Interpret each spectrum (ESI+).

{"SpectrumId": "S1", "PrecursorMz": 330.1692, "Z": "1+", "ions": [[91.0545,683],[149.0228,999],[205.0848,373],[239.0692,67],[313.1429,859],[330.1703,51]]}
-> Benzyl butyl phthalate, CCCCOC(=O)c1ccccc1C(=O)OCc1ccccc1 or a close isomer (C19H20O4, [M+NH4]+). RT 75 s.
Fragment ions: 91.0545: C7H7+; 149.0228: C8H5O3+; 205.0848: C12H13O3+; 313.1429: C19H21O4+ (NH3 lost); 330.1703: precursor
Candidates for C19H20O4 [M+NH4]+, with the chance of each: Benzyl butyl phthalate, CCCCOC(=O)c1ccccc1C(=O)OCc1ccccc1 99%; something else 1%

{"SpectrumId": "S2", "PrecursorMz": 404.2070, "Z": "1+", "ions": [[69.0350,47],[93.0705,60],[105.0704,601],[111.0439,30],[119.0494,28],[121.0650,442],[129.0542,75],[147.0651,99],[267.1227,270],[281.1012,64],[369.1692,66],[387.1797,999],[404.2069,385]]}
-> Ion C22H30NO6+, likely [M+NH4]+ of C22H26O6; structure open. RT 29 s.
Fragment ions: 93.0705: C7H9+; 105.0704: C8H9+; 121.0650: C8H9O+; 129.0542: C6H9O3+; 147.0651: C6H11O4+; 267.1227: C14H19O5+; 281.1012: C14H17O6+; 369.1692: C22H25O5+ (H2O + NH3 lost); 387.1797: C22H27O6+ (NH3 lost); 404.2069: precursor
Candidates for C22H26O6 [M+NH4]+, with the chance of each: Cc1ccc(C2OC3COC(c4ccc(C)cc4)OC3C(C(O)CO)O2)cc1 47%; Cc1cccc(C2OC3COC(c4cccc(C)c4)OC3C(C(O)CO)O2)c1 6%; Cc1ccccc1C1OC2COC(c3ccccc3C)OC2C(C(O)CO)O1 5%; Cc1ccc(C2OCC(C3OC(c4ccc(C)cc4)OC3C(O)CO)O2)cc1 4%; something else 38%

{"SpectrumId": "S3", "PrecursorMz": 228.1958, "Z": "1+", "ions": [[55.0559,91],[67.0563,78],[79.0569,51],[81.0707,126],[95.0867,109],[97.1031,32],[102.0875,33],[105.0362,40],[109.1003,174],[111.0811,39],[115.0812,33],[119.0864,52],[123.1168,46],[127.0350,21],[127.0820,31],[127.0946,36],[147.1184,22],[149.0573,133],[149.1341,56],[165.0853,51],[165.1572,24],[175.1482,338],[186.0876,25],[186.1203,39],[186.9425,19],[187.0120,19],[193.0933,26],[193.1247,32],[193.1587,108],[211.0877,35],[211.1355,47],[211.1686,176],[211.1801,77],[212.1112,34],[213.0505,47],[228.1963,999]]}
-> Ion formula C13H26NO2+; adduct and structure open. RT 69 s.
Fragment ions: 81.0707: C6H9+; 95.0867: C7H11+; 109.1003: C8H13+; 111.0811: C7H11O+; 119.0864: C9H11+; 123.1168: C9H15+; 175.1482: C13H19+ (2 H2O + NH3 lost); 193.1587: C13H21O+ (H2O + NH3 lost); 211.1686: C13H23O2+ (NH3 lost); 228.1963: precursor

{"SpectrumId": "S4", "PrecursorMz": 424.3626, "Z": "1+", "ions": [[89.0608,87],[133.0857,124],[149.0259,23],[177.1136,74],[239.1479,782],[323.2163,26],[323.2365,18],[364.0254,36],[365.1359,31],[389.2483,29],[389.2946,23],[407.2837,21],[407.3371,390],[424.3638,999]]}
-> Laureth-5, CCCCCCCCCCCCOCCOCCOCCOCCOCCO or a close isomer (C22H46O6, [M+NH4]+). Class: Organooxygen compounds. RT 65 s.
Fragment ions: 239.1479: C10H23O6+; 407.3371: C22H47O6+ (NH3 lost); 424.3638: precursor
Candidates for C22H46O6 [M+NH4]+, with the chance of each: Laureth-5, CCCCCCCCCCCCOCCOCCOCCOCCOCCO 38%; CCCCCCCCCCC(C)OCCOCCOCCOCCOCCO 4%; something else 58%

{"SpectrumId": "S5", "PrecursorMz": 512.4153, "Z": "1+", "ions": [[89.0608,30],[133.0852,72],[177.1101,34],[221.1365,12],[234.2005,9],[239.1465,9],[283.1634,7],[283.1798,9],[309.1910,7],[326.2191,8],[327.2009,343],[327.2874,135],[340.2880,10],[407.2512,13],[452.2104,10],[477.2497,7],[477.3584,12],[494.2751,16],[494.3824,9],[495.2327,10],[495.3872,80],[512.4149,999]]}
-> Ion C26H58NO8+, likely [M+NH4]+ of C26H54O8; structure open. Class: Organooxygen compounds. RT 92 s.
Fragment ions: 89.0608: C4H9O2+; 133.0852: C6H13O3+; 327.2009: C14H31O8+; 495.3872: C26H55O8+ (NH3 lost); 512.4149: precursor
Candidates for C26H54O8 [M+NH4]+, with the chance of each: Dodecylheptaglycol, CCCCCCCCCCCCOCCOCCOCCOCCOCCOCCOCCO 18%; CCCCCCCCCCC(C)OCCOCCOCCOCCOCCOCCOCCO (in silico) 7%; CCCCCCCC(CCCC)OCCOCCOCCOCCOCCOCCOCCO 6%; something else 69%

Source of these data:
Material: lipid standards
Method: QTOF positive mode
Run type: standard
Data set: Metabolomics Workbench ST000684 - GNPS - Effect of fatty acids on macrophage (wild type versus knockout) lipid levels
